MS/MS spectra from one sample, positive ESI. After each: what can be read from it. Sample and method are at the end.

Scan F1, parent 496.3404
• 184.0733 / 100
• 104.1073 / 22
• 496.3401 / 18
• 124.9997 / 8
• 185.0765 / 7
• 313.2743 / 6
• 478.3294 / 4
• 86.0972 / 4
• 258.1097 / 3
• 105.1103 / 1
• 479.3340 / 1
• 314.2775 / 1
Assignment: Level 3: LPC 16:0 | C24H50NO7P | [M+H]+. tR 7.0 min.
Assigned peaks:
- 496.3401 C24H51NO7P+ (precursor)
- 478.3294 C24H49NO6P+ loss of H2O
- 313.2743 C19H37O3+ loss of C5H14NO4P
- 124.9997 C2H6O4P+
- 104.1073 C5H14NO+
- 86.0972 C5H12N+

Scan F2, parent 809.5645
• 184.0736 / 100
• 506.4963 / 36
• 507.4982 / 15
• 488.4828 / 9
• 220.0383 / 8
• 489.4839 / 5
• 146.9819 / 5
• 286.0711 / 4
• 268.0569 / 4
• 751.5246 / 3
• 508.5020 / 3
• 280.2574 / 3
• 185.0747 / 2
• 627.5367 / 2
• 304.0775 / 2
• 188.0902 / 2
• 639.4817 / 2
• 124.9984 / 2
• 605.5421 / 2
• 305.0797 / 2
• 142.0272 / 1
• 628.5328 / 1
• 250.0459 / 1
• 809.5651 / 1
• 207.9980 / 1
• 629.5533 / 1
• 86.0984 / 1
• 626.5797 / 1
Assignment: Unassigned. tR 9.6 min.

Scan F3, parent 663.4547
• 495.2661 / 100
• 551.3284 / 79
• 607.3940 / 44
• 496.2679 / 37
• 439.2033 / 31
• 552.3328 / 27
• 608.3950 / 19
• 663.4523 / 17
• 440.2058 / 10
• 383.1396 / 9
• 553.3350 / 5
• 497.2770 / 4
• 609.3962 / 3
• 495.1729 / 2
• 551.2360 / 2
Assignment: Level 2: Tris(2,4-di-tert-butylphenyl)phosphate | C42H63O4P | [M+H]+ | CC(C)(C)c1ccc(OP(=O)(Oc2ccc(C(C)(C)C)cc2C(C)(C)C)Oc2ccc(C(C)(C)C)cc2C(C)(C)C)c(C(C)(C)C)c1. Compound class: Organic phosphoric acids and derivatives. tR 11.8 min.
Assigned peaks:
- 663.4523 C42H64O4P+ (precursor)
- 551.3284 C34H48O4P+ loss of C8H16
- 495.2661 C30H40O4P+ loss of C12H24
- 439.2033 C26H32O4P+
- 383.1396 C22H24O4P+

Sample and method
Source given for the study: food metagenome
Instrument: maXis
Study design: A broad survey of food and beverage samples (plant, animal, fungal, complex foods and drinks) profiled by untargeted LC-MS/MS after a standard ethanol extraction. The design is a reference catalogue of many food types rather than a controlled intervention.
Material: Snails_cooked_NS_as_to_cooking_method
Method: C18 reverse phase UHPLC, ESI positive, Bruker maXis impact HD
Extract: ethanol-water (19:1)
Setting: solid material, frozen
Dataset: GFOP - Food - Beverage - Data set 1
